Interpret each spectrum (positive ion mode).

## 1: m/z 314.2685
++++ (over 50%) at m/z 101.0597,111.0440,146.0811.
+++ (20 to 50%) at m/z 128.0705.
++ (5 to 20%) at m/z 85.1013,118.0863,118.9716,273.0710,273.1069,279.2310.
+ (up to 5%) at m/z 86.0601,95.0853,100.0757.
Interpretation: Ion formula C18H36NO3+; adduct and structure open. Estimated probability 0.99. Retention time: 11.9 min.
Ranked candidates for C18H35NO3 [M+H]+: CCCCCCCCCCCCOC(=O)CCCCC(N)=O (in silico) 12%; something else 88%
Fragment ions: 279.2310 C18H31O2+ (H2O + NH3 lost); 146.0811 C6H12NO3+; 128.0705 C6H10NO2+; 118.0863 C5H12NO2+; 111.0440 C6H7O2+; 101.0597 C5H9O2+; 85.1013 C6H13+

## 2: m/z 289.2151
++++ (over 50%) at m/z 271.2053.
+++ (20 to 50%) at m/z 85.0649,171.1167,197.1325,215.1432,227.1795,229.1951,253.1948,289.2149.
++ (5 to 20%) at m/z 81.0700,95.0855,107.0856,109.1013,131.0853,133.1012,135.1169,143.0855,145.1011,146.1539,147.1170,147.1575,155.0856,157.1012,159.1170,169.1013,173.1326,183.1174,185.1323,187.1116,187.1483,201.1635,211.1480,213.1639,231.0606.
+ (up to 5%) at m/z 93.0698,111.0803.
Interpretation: Ion formula C19H29O2+; adduct and structure open. Estimated probability 1.00. Retention time: 11.9 min.
Fragment ions: 289.2149 C19H29O2+ (precursor); 271.2053 C19H27O+ (H2O lost); 253.1948 C19H25+ (2 H2O lost); 229.1951 C17H25+ (C2H4O2 lost); 227.1795 C17H23+ (C2H6O2 lost); 215.1432 C15H19O+ (C4H10O lost); 213.1639 C16H21+ (C3H8O2 lost); 211.1480 C16H19+ (C3H10O2 lost); 201.1635 C15H21+ (C4H8O2 lost); 187.1483 C14H19+; 187.1116 C13H15O+; 185.1323 C14H17+; 173.1326 C13H17+; 171.1167 C13H15+; 159.1170 C12H15+; 157.1012 C12H13+; 155.0856 C12H11+; 147.1170 C11H15+; 145.1011 C11H13+; 143.0855 C11H11+; 135.1169 C10H15+; 133.1012 C10H13+; 131.0853 C10H11+; 111.0803 C7H11O+; 109.1013 C8H13+; 107.0856 C8H11+; 95.0855 C7H11+; 93.0698 C7H9+; 85.0649 C5H9O+; 81.0700 C6H9+

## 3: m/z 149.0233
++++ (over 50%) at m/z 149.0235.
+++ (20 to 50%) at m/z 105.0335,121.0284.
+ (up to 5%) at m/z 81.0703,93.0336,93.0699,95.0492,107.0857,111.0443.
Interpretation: Ion formula C8H5O3+; adduct and structure open. Estimated probability 1.00. Retention time: 11.9 min.
Fragment ions: 149.0235 C8H5O3+ (precursor); 121.0284 C7H5O2+ (CO lost); 105.0335 C7H5O+ (CO2 lost); 93.0336 C6H5O+ (C2O2 lost)

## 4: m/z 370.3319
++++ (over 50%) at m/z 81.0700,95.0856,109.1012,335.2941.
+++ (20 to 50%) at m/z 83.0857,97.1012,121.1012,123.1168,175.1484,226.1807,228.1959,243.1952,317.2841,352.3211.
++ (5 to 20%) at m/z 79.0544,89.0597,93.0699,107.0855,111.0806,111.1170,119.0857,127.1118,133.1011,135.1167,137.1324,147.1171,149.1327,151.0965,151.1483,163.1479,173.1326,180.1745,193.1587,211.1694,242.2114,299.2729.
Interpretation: C22H44NO3+; most likely C22H43NO3 as [M+H]+. No structure assigned. Estimated probability 0.78. Retention time: 12.1 min.
Fragment ions: 352.3211 C22H42NO2+ (H2O lost); 335.2941 C22H39O2+ (H2O + NH3 lost); 317.2841 C22H37O+ (2 H2O + NH3 lost); 299.2729 C22H35+ (H9NO3 lost); 243.1952 C14H27O3+; 242.2114 C14H28NO2+; 228.1959 C13H26NO2+; 226.1807 C13H24NO2+; 211.1694 C13H23O2+; 193.1587 C13H21O+; 180.1745 C12H22N+; 175.1484 C13H19+; 173.1326 C13H17+; 163.1479 C12H19+; 151.1483 C11H19+; 149.1327 C11H17+; 147.1171 C11H15+; 137.1324 C10H17+; 135.1167 C10H15+; 133.1011 C10H13+; 127.1118 C8H15O+; 123.1168 C9H15+; 121.1012 C9H13+; 119.0857 C9H11+; 111.1170 C8H15+; 111.0806 C7H11O+; 109.1012 C8H13+; 107.0855 C8H11+; 97.1012 C7H13+; 95.0856 C7H11+; 93.0699 C7H9+; 83.0857 C6H11+; 81.0700 C6H9+; 79.0544 C6H7+

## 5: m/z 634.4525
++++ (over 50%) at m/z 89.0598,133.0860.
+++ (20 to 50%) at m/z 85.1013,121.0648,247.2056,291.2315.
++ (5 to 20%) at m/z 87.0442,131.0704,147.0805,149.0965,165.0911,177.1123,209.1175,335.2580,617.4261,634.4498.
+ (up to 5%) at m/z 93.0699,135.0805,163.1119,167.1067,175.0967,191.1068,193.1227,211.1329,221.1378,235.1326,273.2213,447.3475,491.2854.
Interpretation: C33H60O10, seen as [M+NH4]+. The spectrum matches Nonoxynol-9, C(CCCCCC)CCc1ccc(OCCOCCOCCOCCOCCOCCOCCOCCOCCO)cc1 (MSI level 2). Retention time: 12.1 min.
Fragment ions: 634.4498 C33H64NO10+ (precursor); 617.4261 C33H61O10+ (NH3 lost); 491.2854 C24H43O10+ (*c1ccc(OCCOCCOCCOCCOCCOCCOCCOCCOCCO)cc1); 335.2580 C21H35O3+ (*CCOCCOCCOc1ccc(CCCCCCCCC)cc1); 291.2315 C19H31O2+ (*CCOCCOc1ccc(CCCCCCCCC)cc1); 273.2213 C19H29O+; 247.2056 C17H27O+ (*CCOc1ccc(CCCCCCCCC)cc1); 221.1378 C10H21O5+ (*CCOCCOCCOCCOCCO); 211.1329 C12H19O3+; 209.1175 C12H17O3+; 193.1227 C12H17O2+; 191.1068 C12H15O2+; 177.1123 C8H17O4+ (*CCOCCOCCOCCO); 175.0967 C8H15O4+; 165.0911 C10H13O2+; 163.1119 C11H15O+; 149.0965 C10H13O+; 147.0805 C10H11O+; 135.0805 C9H11O+; 133.0860 C6H13O3+ (*CCOCCOCCO); 131.0704 C6H11O3+; 121.0648 C8H9O+; 93.0699 C7H9+; 89.0598 C4H9O2+ (*CCOCCO); 87.0442 C4H7O2+; 85.1013 C6H13+ (*CCCCCC)

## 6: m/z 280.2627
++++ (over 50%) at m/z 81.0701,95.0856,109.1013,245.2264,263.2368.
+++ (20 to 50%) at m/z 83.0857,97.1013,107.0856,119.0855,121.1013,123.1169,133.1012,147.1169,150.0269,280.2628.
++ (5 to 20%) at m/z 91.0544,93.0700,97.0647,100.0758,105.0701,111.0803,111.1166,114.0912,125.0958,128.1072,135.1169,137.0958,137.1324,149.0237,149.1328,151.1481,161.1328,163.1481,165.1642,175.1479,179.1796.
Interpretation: Ion formula C18H34NO+; adduct and structure open. Estimated probability 0.99. Retention time: 12.1 min.
Fragment ions: 280.2628 C18H34NO+ (precursor); 263.2368 C18H31O+ (NH3 lost); 245.2264 C18H29+ (H2O + NH3 lost); 179.1796 C13H23+; 165.1642 C12H21+; 163.1481 C12H19+; 151.1481 C11H19+; 149.1328 C11H17+; 147.1169 C11H15+; 137.1324 C10H17+; 137.0958 C9H13O+; 135.1169 C10H15+; 133.1012 C10H13+; 128.1072 C7H14NO+; 125.0958 C8H13O+; 123.1169 C9H15+; 121.1013 C9H13+; 119.0855 C9H11+; 114.0912 C6H12NO+; 111.1166 C8H15+; 111.0803 C7H11O+; 109.1013 C8H13+; 107.0856 C8H11+; 105.0701 C8H9+; 100.0758 C5H10NO+; 97.1013 C7H13+; 97.0647 C6H9O+; 95.0856 C7H11+; 93.0700 C7H9+; 91.0544 C7H7+; 83.0857 C6H11+; 81.0701 C6H9+

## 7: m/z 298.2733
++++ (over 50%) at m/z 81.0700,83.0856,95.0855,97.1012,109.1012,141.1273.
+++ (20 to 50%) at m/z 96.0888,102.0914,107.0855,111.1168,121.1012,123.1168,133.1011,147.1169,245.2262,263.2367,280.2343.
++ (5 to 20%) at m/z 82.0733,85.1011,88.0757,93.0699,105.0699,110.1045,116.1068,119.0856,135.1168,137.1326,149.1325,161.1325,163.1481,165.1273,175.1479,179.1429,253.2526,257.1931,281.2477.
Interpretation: Ion formula C18H36NO2+; adduct and structure open. Class: Fatty Acyls. Estimated probability 1.00. Retention time: 12.1 min.
Fragment ions: 281.2477 C18H33O2+ (NH3 lost); 263.2367 C18H31O+ (H2O + NH3 lost); 253.2526 C17H33O+ (CH3NO lost); 245.2262 C18H29+ (2 H2O + NH3 lost); 163.1481 C12H19+; 161.1325 C12H17+; 149.1325 C11H17+; 147.1169 C11H15+; 141.1273 C9H17O+; 137.1326 C10H17+; 135.1168 C10H15+; 133.1011 C10H13+; 123.1168 C9H15+; 121.1012 C9H13+; 119.0856 C9H11+; 116.1068 C6H14NO+; 111.1168 C8H15+; 109.1012 C8H13+; 107.0855 C8H11+; 105.0699 C8H9+; 102.0914 C5H12NO+; 97.1012 C7H13+; 95.0855 C7H11+; 93.0699 C7H9+; 88.0757 C4H10NO+; 85.1011 C6H13+; 83.0856 C6H11+; 81.0700 C6H9+

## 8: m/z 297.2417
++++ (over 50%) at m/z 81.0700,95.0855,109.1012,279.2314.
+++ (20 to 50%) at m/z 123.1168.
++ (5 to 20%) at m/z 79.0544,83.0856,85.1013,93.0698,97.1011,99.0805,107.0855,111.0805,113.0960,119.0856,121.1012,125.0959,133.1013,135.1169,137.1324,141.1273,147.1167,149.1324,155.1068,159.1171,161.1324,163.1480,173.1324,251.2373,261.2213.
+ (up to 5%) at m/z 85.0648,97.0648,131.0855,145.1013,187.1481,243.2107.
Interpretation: Ion formula C18H33O3+; adduct and structure open. Estimated probability 1.00. Retention time: 12.2 min.
Fragment ions: 279.2314 C18H31O2+ (H2O lost); 261.2213 C18H29O+ (2 H2O lost); 251.2373 C17H31O+ (CH2O2 lost); 243.2107 C18H27+ (3 H2O lost); 163.1480 C12H19+; 161.1324 C12H17+; 159.1171 C12H15+; 155.1068 C9H15O2+; 149.1324 C11H17+; 147.1167 C11H15+; 145.1013 C11H13+; 141.1273 C9H17O+; 137.1324 C10H17+; 135.1169 C10H15+; 133.1013 C10H13+; 131.0855 C10H11+; 125.0959 C8H13O+; 123.1168 C9H15+; 121.1012 C9H13+; 119.0856 C9H11+; 113.0960 C7H13O+; 111.0805 C7H11O+; 109.1012 C8H13+; 107.0855 C8H11+; 99.0805 C6H11O+; 97.1011 C7H13+; 97.0648 C6H9O+; 95.0855 C7H11+; 93.0698 C7H9+; 85.1013 C6H13+; 85.0648 C5H9O+; 83.0856 C6H11+; 81.0700 C6H9+; 79.0544 C6H7+

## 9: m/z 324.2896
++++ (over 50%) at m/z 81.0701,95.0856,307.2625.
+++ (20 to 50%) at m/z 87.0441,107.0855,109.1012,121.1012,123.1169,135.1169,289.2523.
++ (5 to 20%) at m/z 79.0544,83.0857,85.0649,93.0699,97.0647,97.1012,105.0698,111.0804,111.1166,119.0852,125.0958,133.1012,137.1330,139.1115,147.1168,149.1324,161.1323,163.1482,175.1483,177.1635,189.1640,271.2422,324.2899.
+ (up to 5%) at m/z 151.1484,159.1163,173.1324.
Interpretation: Ion formula C20H38NO2+; adduct and structure open. Estimated probability 1.00. Retention time: 12.2 min.
Fragment ions: 324.2899 C20H38NO2+ (precursor); 307.2625 C20H35O2+ (NH3 lost); 289.2523 C20H33O+ (H2O + NH3 lost); 271.2422 C20H31+ (2 H2O + NH3 lost); 177.1635 C13H21+; 175.1483 C13H19+; 173.1324 C13H17+; 163.1482 C12H19+; 161.1323 C12H17+; 159.1163 C12H15+; 151.1484 C11H19+; 149.1324 C11H17+; 147.1168 C11H15+; 139.1115 C9H15O+; 137.1330 C10H17+; 135.1169 C10H15+; 133.1012 C10H13+; 125.0958 C8H13O+; 123.1169 C9H15+; 121.1012 C9H13+; 119.0852 C9H11+; 111.1166 C8H15+; 111.0804 C7H11O+; 109.1012 C8H13+; 107.0855 C8H11+; 105.0698 C8H9+; 97.1012 C7H13+; 97.0647 C6H9O+; 95.0856 C7H11+; 93.0699 C7H9+; 87.0441 C4H7O2+; 85.0649 C5H9O+; 83.0857 C6H11+; 81.0701 C6H9+; 79.0544 C6H7+

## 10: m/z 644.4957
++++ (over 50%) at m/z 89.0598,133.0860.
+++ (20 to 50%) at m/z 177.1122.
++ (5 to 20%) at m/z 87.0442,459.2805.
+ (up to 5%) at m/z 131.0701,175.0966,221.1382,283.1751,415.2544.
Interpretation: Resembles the [M+NH4]+ spectrum of Polidocanol (CCCCCCCCCCCCOCCOCCOCCOCCOCCOCCOCCOCCOCCO, m/z 600.4681); the precursor differs by +C2H4O. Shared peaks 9, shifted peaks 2. Formula C32H66O11, [M+NH4]+. Treat the relationship as a lead only. Retention time: 12.3 min.
Fragment ions: 459.2805 C20H43O11+; 415.2544 C18H39O10+; 283.1751 C12H27O7+; 221.1382 C10H21O5+; 177.1122 C8H17O4+; 175.0966 C8H15O4+; 133.0860 C6H13O3+; 131.0701 C6H11O3+; 89.0598 C4H9O2+; 87.0442 C4H7O2+

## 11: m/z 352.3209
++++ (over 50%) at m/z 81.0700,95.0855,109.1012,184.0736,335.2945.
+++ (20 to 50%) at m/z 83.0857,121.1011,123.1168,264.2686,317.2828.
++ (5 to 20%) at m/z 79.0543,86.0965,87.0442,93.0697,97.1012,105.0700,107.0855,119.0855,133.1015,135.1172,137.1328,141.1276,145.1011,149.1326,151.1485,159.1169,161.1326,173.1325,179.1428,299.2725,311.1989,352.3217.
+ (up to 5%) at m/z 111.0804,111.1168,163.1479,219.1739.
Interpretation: Level 4: C22H41NO2 | [M+H]+. Retention time: 12.3 min.
Fragment ions: 352.3217 C22H42NO2+ (precursor); 335.2945 C22H39O2+ (NH3 lost); 317.2828 C22H37O+ (H2O + NH3 lost); 299.2725 C22H35+ (2 H2O + NH3 lost); 264.2686 C18H34N+ (C4H8O2 lost); 179.1428 C12H19O+; 173.1325 C13H17+; 163.1479 C12H19+; 161.1326 C12H17+; 159.1169 C12H15+; 151.1485 C11H19+; 149.1326 C11H17+; 145.1011 C11H13+; 141.1276 C9H17O+; 137.1328 C10H17+; 135.1172 C10H15+; 133.1015 C10H13+; 123.1168 C9H15+; 121.1011 C9H13+; 119.0855 C9H11+; 111.1168 C8H15+; 111.0804 C7H11O+; 109.1012 C8H13+; 107.0855 C8H11+; 105.0700 C8H9+; 97.1012 C7H13+; 95.0855 C7H11+; 93.0697 C7H9+; 87.0442 C4H7O2+; 86.0965 C5H12N+; 83.0857 C6H11+; 81.0700 C6H9+; 79.0543 C6H7+

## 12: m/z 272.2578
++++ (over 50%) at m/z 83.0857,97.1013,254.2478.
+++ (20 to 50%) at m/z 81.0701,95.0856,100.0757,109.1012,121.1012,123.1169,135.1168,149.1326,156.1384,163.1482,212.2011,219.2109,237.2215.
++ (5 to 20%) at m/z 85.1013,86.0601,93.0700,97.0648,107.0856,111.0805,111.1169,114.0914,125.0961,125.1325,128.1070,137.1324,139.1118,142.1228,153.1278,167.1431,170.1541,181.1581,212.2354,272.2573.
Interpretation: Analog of 16-hydroxypalmitic acid (O=C(O)CCCCCCCCCCCCCCCO); mass difference -0.9840, +HN -O. (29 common, 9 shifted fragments) That gives C16H33NO2 ([M+H]+). Reads as O replaced by NH (such as acid to amide). The link is tentative. Retention time: 12.4 min.
Fragment ions: 272.2573 C16H34NO2+ (precursor); 254.2478 C16H32NO+ (H2O lost); 237.2215 C16H29O+ (H2O + NH3 lost); 219.2109 C16H27+ (2 H2O + NH3 lost); 170.1541 C10H20NO+; 156.1384 C9H18NO+; 149.1326 C11H17+; 142.1228 C8H16NO+; 139.1118 C9H15O+; 137.1324 C10H17+; 135.1168 C10H15+; 128.1070 C7H14NO+; 125.1325 C9H17+; 125.0961 C8H13O+; 123.1169 C9H15+; 121.1012 C9H13+; 114.0914 C6H12NO+; 111.1169 C8H15+; 111.0805 C7H11O+; 109.1012 C8H13+; 107.0856 C8H11+; 100.0757 C5H10NO+; 97.1013 C7H13+; 97.0648 C6H9O+; 95.0856 C7H11+; 93.0700 C7H9+; 85.1013 C6H13+; 83.0857 C6H11+; 81.0701 C6H9+
